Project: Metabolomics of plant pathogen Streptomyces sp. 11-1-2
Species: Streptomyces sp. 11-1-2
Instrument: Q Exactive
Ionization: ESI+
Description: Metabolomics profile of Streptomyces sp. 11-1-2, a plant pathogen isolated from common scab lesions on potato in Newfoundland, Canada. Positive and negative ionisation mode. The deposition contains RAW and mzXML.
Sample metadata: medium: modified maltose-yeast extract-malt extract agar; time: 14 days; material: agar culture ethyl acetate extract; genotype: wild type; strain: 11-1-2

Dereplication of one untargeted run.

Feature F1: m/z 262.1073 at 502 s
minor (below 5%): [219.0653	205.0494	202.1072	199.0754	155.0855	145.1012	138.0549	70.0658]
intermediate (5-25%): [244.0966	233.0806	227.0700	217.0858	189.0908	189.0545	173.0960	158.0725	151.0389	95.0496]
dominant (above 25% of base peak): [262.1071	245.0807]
Composition C14H16NO4+; not identified further. Likely class: Coumarins and derivatives.
Peaks: m/z 95.0496 C6H7O+; m/z 151.0389 C8H7O3+; m/z 173.0960 C12H13O+ loss of C2H3NO3; m/z 189.0545 C11H9O3+ loss of C3H7NO; m/z 189.0908 C12H13O2+ loss of C2H3NO2; m/z 205.0494 C11H9O4+ loss of C3H7N; m/z 217.0858 C13H13O3+ loss of CH3NO; m/z 227.0700 C14H11O3+ loss of H2O + NH3; m/z 233.0806 C13H13O4+ loss of CH3N; m/z 244.0966 C14H14NO3+ loss of H2O; m/z 245.0807 C14H13O4+ loss of NH3; m/z 262.1071 C14H16NO4+ (precursor)

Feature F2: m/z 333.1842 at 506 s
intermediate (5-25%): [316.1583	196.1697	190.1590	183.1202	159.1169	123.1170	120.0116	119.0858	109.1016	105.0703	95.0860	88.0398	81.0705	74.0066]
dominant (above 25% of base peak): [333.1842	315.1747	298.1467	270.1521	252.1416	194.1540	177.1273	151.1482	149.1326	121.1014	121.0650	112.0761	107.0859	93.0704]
Likely formula C15H28N2O4S ([M+H]+, ion C15H29N2O4S+).
Peaks: m/z 74.0066 C2H4NS+; m/z 81.0705 C6H9+; m/z 88.0398 C3H6NO2+; m/z 93.0704 C7H9+; m/z 95.0860 C7H11+; m/z 105.0703 C8H9+; m/z 107.0859 C8H11+; m/z 109.1016 C8H13+; m/z 112.0761 C6H10NO+; m/z 119.0858 C9H11+; m/z 120.0116 C3H6NO2S+; m/z 121.0650 C8H9O+; m/z 121.1014 C9H13+; m/z 123.1170 C9H15+; m/z 149.1326 C11H17+; m/z 151.1482 C11H19+; m/z 159.1169 C12H15+; m/z 177.1273 C12H17O+; m/z 183.1202 C11H19S+; m/z 190.1590 C13H20N+; m/z 194.1540 C12H20NO+; m/z 196.1697 C12H22NO+; m/z 252.1416 C14H22NOS+ loss of CH7NO3; m/z 270.1521 C14H24NO2S+ loss of CH5NO2; m/z 315.1747 C15H27N2O3S+ loss of H2O; m/z 316.1583 C15H26NO4S+ loss of NH3; m/z 333.1842 C15H29N2O4S+ (precursor)

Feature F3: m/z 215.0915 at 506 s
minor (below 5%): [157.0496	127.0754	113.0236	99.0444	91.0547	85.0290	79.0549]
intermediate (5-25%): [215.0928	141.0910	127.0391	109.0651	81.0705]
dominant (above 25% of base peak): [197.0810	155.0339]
Likely formula C10H14O5 ([M+H]+, ion C10H15O5+).
Peaks: m/z 81.0705 C6H9+; m/z 109.0651 C7H9O+; m/z 127.0391 C6H7O3+ loss of C4H8O2; m/z 141.0910 C8H13O2+ loss of C2H2O3; m/z 155.0339 C7H7O4+ loss of C3H8O; m/z 197.0810 C10H13O4+ loss of H2O; m/z 215.0928 C10H15O5+ (precursor)

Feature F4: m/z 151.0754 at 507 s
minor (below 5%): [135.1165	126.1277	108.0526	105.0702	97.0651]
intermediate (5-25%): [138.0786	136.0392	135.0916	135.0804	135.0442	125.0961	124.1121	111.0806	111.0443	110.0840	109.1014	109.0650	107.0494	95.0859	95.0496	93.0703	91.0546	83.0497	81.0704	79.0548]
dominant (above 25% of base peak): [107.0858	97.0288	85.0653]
Composition C9H11O2+; not identified further.
Peaks: m/z 79.0548 C6H7+ loss of C3H4O2; m/z 81.0704 C6H9+ loss of C3H2O2; m/z 83.0497 C5H7O+ loss of C4H4O; m/z 85.0653 C5H9O+ loss of C4H2O; m/z 91.0546 C7H7+ loss of C2H4O2; m/z 93.0703 C7H9+ loss of C2H2O2; m/z 95.0496 C6H7O+ loss of C3H4O; m/z 95.0859 C7H11+ loss of C2O2; m/z 97.0288 C5H5O2+ loss of C4H6; m/z 97.0651 C6H9O+ loss of C3H2O; m/z 105.0702 C8H9+ loss of CH2O2; m/z 107.0494 C7H7O+ loss of C2H4O; m/z 107.0858 C8H11+ loss of CO2; m/z 109.0650 C7H9O+ loss of C2H2O; m/z 111.0443 C6H7O2+ loss of C3H4; m/z 135.0442 C8H7O2+ loss of CH4

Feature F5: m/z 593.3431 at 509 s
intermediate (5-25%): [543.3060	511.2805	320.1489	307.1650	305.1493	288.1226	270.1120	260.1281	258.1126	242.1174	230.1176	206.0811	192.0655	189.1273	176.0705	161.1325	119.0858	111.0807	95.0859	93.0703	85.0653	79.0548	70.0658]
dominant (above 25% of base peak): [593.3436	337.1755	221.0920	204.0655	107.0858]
Likely formula C31H48N2O9 ([M+H]+, ion C31H49N2O9+).
Peaks: m/z 70.0658 C4H8N+; m/z 79.0548 C6H7+; m/z 85.0653 C5H9O+; m/z 93.0703 C7H9+; m/z 95.0859 C7H11+; m/z 107.0858 C8H11+; m/z 111.0807 C7H11O+; m/z 119.0858 C9H11+; m/z 161.1325 C12H17+; m/z 176.0705 C10H10NO2+; m/z 189.1273 C13H17O+; m/z 192.0655 C10H10NO3+; m/z 204.0655 C11H10NO3+; m/z 206.0811 C11H12NO3+; m/z 221.0920 C11H13N2O3+; m/z 230.1176 C14H16NO2+; m/z 242.1174 C15H16NO2+; m/z 258.1126 C15H16NO3+; m/z 260.1281 C15H18NO3+; m/z 305.1493 C16H21N2O4+; m/z 307.1650 C16H23N2O4+; m/z 320.1489 C17H22NO5+; m/z 337.1755 C17H25N2O5+; m/z 511.2805 C29H39N2O6+ loss of C2H10O3; m/z 543.3060 C30H43N2O7+ loss of CH6O2; m/z 593.3436 C31H49N2O9+ (precursor)

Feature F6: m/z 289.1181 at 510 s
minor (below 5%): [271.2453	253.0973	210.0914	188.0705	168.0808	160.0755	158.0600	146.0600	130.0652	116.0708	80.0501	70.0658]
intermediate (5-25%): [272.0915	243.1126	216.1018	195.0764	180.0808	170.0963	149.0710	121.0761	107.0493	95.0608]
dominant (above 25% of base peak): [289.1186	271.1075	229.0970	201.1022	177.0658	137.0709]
Likely formula C15H16N2O4 ([M+H]+, ion C15H17N2O4+).
Peaks: m/z 95.0608 C5H7N2+; m/z 107.0493 C7H7O+; m/z 121.0761 C7H9N2+; m/z 137.0709 C7H9N2O+; m/z 149.0710 C8H9N2O+; m/z 158.0600 C10H8NO+; m/z 170.0963 C12H12N+; m/z 177.0658 C9H9N2O2+; m/z 180.0808 C13H10N+; m/z 195.0764 C9H11N2O3+ loss of C6H6O; m/z 201.1022 C12H13N2O+ loss of C3H4O3; m/z 210.0914 C14H12NO+ loss of CH5NO3; m/z 216.1018 C13H14NO2+ loss of C2H3NO2; m/z 229.0970 C13H13N2O2+ loss of C2H4O2; m/z 243.1126 C14H15N2O2+ loss of CH2O2; m/z 253.0973 C15H13N2O2+ loss of 2 H2O; m/z 271.1075 C15H15N2O3+ loss of H2O; m/z 272.0915 C15H14NO4+ loss of NH3; m/z 289.1186 C15H17N2O4+ (precursor)

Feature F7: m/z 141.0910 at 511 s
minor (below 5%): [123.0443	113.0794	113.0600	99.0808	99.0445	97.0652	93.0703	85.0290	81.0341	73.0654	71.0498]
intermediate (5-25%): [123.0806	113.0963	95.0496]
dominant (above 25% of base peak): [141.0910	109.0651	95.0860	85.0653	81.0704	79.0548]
Composition C8H13O2+; not identified further.
Peaks: m/z 79.0548 C6H7+ loss of C2H6O2; m/z 81.0704 C6H9+ loss of C2H4O2; m/z 85.0653 C5H9O+ loss of C3H4O; m/z 95.0496 C6H7O+ loss of C2H6O; m/z 95.0860 C7H11+ loss of CH2O2; m/z 109.0651 C7H9O+ loss of CH4O; m/z 113.0600 C6H9O2+ loss of C2H4; m/z 113.0963 C7H13O+ loss of CO; m/z 123.0806 C8H11O+ loss of H2O; m/z 141.0910 C8H13O2+ (precursor)

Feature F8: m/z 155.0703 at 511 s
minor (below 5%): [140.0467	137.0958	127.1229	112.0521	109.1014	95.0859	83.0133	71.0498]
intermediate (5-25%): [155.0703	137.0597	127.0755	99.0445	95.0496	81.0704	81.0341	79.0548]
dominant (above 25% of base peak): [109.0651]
Composition C8H11O3+; not identified further.
Peaks: m/z 79.0548 C6H7+ loss of C2H4O3; m/z 81.0341 C5H5O+ loss of C3H6O2; m/z 81.0704 C6H9+ loss of C2H2O3; m/z 83.0133 C4H3O2+ loss of C4H8O; m/z 95.0496 C6H7O+ loss of C2H4O2; m/z 99.0445 C5H7O2+ loss of C3H4O; m/z 109.0651 C7H9O+ loss of CH2O2; m/z 127.0755 C7H11O2+ loss of CO; m/z 137.0597 C8H9O2+ loss of H2O; m/z 155.0703 C8H11O3+ (precursor)

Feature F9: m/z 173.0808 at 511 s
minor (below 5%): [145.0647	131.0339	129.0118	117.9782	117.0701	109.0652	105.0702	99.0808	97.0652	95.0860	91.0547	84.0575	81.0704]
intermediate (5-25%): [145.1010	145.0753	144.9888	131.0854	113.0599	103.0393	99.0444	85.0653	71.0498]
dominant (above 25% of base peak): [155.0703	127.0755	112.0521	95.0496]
Likely formula C8H12O4 ([M+H]+, ion C8H13O4+).
Peaks: m/z 71.0498 C4H7O+; m/z 85.0653 C5H9O+ loss of C3H4O3; m/z 95.0496 C6H7O+ loss of C2H6O3; m/z 99.0444 C5H7O2+ loss of C3H6O2; m/z 103.0393 C4H7O3+ loss of C4H6O; m/z 113.0599 C6H9O2+ loss of C2H4O2; m/z 127.0755 C7H11O2+ loss of CH2O2; m/z 131.0339 C5H7O4+ loss of C3H6; m/z 155.0703 C8H11O3+ loss of H2O

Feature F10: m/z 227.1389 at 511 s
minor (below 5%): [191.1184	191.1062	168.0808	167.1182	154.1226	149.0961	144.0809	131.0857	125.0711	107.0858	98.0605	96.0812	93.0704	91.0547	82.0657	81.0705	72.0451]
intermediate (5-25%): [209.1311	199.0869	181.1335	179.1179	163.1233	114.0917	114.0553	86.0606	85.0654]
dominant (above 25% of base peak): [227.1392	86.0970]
Likely formula C11H18N2O3 ([M+H]+, ion C11H19N2O3+).
Possible structures for C11H18N2O3 [M+H]+ (probability): 0.07 CC(C)CC1NC(=O)C2C(O)CCN2C1=O; 0.06 cyclo(L-Leu-L-4-Hyp), CC(C)CC1NC(=O)C2CC(O)CN2C1=O; 0.04 CC(C)CC1N=C(O)C2CCC(O)N2C1=O; 0.83 none of these
Peaks: m/z 85.0654 C5H9O+; m/z 86.0606 C4H8NO+; m/z 86.0970 C5H12N+; m/z 114.0553 C5H8NO2+; m/z 114.0917 C6H12NO+; m/z 125.0711 C6H9N2O+; m/z 154.1226 C9H16NO+ loss of C2H3NO2; m/z 163.1233 C10H15N2+ loss of CH2O2 + H2O; m/z 167.1182 C9H15N2O+ loss of C2H4O2; m/z 179.1179 C10H15N2O+ loss of CH4O2; m/z 181.1335 C10H17N2O+ loss of CH2O2; m/z 227.1392 C11H19N2O3+ (precursor)

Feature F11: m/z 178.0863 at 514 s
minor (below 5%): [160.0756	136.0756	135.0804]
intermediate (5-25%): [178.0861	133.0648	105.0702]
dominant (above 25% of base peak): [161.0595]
Composition C10H12NO2+; not identified further.
Peaks: m/z 105.0702 C8H9+ loss of C2H3NO2; m/z 133.0648 C9H9O+ loss of CH3NO; m/z 161.0595 C10H9O2+ loss of NH3; m/z 178.0861 C10H12NO2+ (precursor)

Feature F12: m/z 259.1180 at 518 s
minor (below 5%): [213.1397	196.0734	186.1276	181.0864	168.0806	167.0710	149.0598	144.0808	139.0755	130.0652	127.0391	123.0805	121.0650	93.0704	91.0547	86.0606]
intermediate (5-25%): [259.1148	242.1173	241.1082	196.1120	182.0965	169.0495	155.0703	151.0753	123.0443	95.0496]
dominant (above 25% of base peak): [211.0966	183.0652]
C12H19O6+ fits the precursor and fragments; [M+H]+ of C12H18O6. Structure not assigned.
Peaks: m/z 95.0496 C6H7O+; m/z 123.0443 C7H7O2+; m/z 123.0805 C8H11O+; m/z 127.0391 C6H7O3+; m/z 151.0753 C9H11O2+; m/z 155.0703 C8H11O3+; m/z 167.0710 C9H11O3+ loss of C3H8O3; m/z 169.0495 C8H9O4+ loss of C4H10O2; m/z 181.0864 C10H13O3+ loss of C2H6O3; m/z 183.0652 C9H11O4+ loss of C3H8O2; m/z 211.0966 C11H15O4+ loss of CH4O2; m/z 241.1082 C12H17O5+ loss of H2O

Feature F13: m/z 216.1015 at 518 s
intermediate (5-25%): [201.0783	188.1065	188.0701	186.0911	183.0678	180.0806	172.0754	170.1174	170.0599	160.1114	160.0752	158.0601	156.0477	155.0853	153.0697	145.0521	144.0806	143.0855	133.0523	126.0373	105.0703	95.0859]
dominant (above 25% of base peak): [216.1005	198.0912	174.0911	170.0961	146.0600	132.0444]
Unassigned.

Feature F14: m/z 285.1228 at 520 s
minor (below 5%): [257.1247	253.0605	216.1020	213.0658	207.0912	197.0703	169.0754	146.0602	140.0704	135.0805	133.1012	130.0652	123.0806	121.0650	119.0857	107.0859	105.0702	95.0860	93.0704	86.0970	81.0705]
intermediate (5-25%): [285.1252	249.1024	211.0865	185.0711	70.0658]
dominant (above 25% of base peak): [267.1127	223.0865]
Likely formula C16H16N2O3 ([M+H]+, ion C16H17N2O3+).
Possible structures for C16H16N2O3 [M+H]+ (probability): 0.30 Fusarindole D, O=C(CCC(O)CO)c1nccc2c1[nH]c1ccccc12; 0.09 Fusarindole E, O=C(c1nccc2c1[nH]c1ccccc12)C(O)CCCO; 0.61 none of these
Peaks: m/z 70.0658 C4H8N+; m/z 130.0652 C9H8N+; m/z 185.0711 C11H9N2O+; m/z 211.0865 C13H11N2O+ loss of C3H6O2; m/z 223.0865 C14H11N2O+ loss of C2H6O2; m/z 249.1024 C16H13N2O+ loss of 2 H2O; m/z 267.1127 C16H15N2O2+ loss of H2O; m/z 285.1252 C16H17N2O3+ (precursor)

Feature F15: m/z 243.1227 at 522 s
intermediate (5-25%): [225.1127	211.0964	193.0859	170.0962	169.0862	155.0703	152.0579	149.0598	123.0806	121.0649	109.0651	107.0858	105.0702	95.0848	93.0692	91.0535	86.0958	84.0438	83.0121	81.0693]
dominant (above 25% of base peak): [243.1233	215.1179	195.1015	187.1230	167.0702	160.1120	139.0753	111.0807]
Likely formula C12H18O5 ([M+H]+, ion C12H19O5+).
Peaks: m/z 81.0693 C6H9+; m/z 83.0121 C4H3O2+; m/z 91.0535 C7H7+; m/z 93.0692 C7H9+; m/z 95.0848 C7H11+; m/z 105.0702 C8H9+; m/z 107.0858 C8H11+; m/z 109.0651 C7H9O+; m/z 111.0807 C7H11O+; m/z 121.0649 C8H9O+; m/z 123.0806 C8H11O+; m/z 139.0753 C8H11O2+; m/z 149.0598 C9H9O2+ loss of C3H10O3; m/z 155.0703 C8H11O3+ loss of C4H8O2; m/z 167.0702 C9H11O3+ loss of C3H8O2; m/z 169.0862 C9H13O3+ loss of C3H6O2; m/z 193.0859 C11H13O3+ loss of CH6O2; m/z 195.1015 C11H15O3+ loss of CH4O2; m/z 211.0964 C11H15O4+ loss of CH4O; m/z 225.1127 C12H17O4+ loss of H2O; m/z 243.1233 C12H19O5+ (precursor)

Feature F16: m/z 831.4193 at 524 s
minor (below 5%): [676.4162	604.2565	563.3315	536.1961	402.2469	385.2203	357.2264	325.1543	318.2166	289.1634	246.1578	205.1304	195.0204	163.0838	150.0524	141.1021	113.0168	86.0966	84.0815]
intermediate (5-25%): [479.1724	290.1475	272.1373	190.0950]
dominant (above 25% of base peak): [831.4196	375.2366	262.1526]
Not annotated.

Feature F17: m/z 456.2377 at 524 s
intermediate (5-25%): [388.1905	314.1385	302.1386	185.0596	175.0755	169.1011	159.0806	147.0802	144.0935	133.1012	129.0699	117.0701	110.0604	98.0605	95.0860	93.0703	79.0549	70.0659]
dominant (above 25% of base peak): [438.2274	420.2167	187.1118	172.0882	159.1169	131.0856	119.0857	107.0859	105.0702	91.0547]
Composition C26H34NO6+; not identified further.
Peaks: m/z 70.0659 C4H8N+; m/z 79.0549 C6H7+; m/z 91.0547 C7H7+; m/z 93.0703 C7H9+; m/z 95.0860 C7H11+; m/z 98.0605 C5H8NO+; m/z 105.0702 C8H9+; m/z 107.0859 C8H11+; m/z 110.0604 C6H8NO+; m/z 117.0701 C9H9+; m/z 119.0857 C9H11+; m/z 129.0699 C10H9+; m/z 131.0856 C10H11+; m/z 133.1012 C10H13+; m/z 144.0935 C11H12+•; m/z 147.0802 C10H11O+; m/z 159.0806 C11H11O+; m/z 159.1169 C12H15+; m/z 169.1011 C13H13+; m/z 172.0882 C12H12O+•; m/z 175.0755 C11H11O2+; m/z 185.0596 C12H9O2+; m/z 187.1118 C13H15O+; m/z 302.1386 C17H20NO4+; m/z 314.1385 C18H20NO4+; m/z 388.1905 C25H26NO3+ loss of CH8O3; m/z 420.2167 C26H30NO4+ loss of 2 H2O; m/z 438.2274 C26H32NO5+ loss of H2O

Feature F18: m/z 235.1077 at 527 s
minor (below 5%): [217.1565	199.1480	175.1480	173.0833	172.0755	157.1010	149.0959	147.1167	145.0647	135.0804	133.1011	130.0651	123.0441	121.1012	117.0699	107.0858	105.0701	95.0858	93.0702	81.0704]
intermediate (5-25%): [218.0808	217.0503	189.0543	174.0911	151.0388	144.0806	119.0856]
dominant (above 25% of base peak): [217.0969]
Likely formula C12H14N2O3 ([M+H]+, ion C12H15N2O3+).
Possible structures for C12H14N2O3 [M+H]+ (probability): 0.15 2-(5-methoxy-1H-indol-3-yl)ethylcarbamic acid, COc1ccc2[nH]cc(CCNC(=O)O)c2c1; 0.85 none of these
Peaks: m/z 95.0858 C7H11+; m/z 105.0701 C8H9+; m/z 107.0858 C8H11+; m/z 119.0856 C9H11+; m/z 123.0441 C7H7O2+; m/z 130.0651 C9H8N+; m/z 133.1011 C10H13+; m/z 144.0806 C10H10N+ loss of C2H5NO3; m/z 149.0959 C10H13O+ loss of C2H2N2O2; m/z 151.0388 C8H7O3+ loss of C4H8N2; m/z 174.0911 C11H12NO+ loss of CH3NO2; m/z 189.0543 C11H9O3+ loss of CH6N2; m/z 217.0969 C12H13N2O2+ loss of H2O; m/z 218.0808 C12H12NO3+ loss of NH3

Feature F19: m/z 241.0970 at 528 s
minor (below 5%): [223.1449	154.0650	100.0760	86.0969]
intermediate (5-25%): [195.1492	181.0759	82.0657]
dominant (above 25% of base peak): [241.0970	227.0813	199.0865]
Composition C14H13N2O2+; not identified further.
Peaks: m/z 82.0657 C5H8N+; m/z 154.0650 C11H8N+ loss of C3H5NO2; m/z 181.0759 C12H9N2+ loss of C2H4O2; m/z 199.0865 C12H11N2O+ loss of C2H2O; m/z 227.0813 C13H11N2O2+ loss of CH2; m/z 241.0970 C14H13N2O2+ (precursor)

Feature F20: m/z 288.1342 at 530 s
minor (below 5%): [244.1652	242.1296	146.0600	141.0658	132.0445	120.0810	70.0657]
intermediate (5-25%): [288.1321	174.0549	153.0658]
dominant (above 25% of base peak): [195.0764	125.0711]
Composition C15H18N3O3+; not identified further.
Peaks: m/z 70.0657 C4H8N+; m/z 120.0810 C8H10N+; m/z 125.0711 C6H9N2O+; m/z 153.0658 C7H9N2O2+; m/z 174.0549 C10H8NO2+; m/z 195.0764 C9H11N2O3+ loss of C6H7N; m/z 288.1321 C15H18N3O3+ (precursor)

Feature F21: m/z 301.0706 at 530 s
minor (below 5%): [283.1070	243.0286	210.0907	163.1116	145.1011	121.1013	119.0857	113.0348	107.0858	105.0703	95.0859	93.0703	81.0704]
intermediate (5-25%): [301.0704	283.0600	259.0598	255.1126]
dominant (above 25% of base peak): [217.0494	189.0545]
Composition C16H13O6+; not identified further.
Peaks: m/z 189.0545 C11H9O3+; m/z 217.0494 C12H9O4+ loss of C4H4O2; m/z 243.0286 C13H7O5+ loss of C3H6O; m/z 259.0598 C14H11O5+ loss of C2H2O; m/z 283.0600 C16H11O5+ loss of H2O; m/z 301.0704 C16H13O6+ (precursor)

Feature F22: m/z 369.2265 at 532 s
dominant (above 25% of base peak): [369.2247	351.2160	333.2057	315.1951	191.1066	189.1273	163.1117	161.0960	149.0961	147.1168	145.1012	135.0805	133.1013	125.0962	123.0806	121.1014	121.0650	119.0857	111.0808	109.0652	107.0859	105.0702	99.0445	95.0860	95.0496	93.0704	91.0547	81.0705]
Unknown.
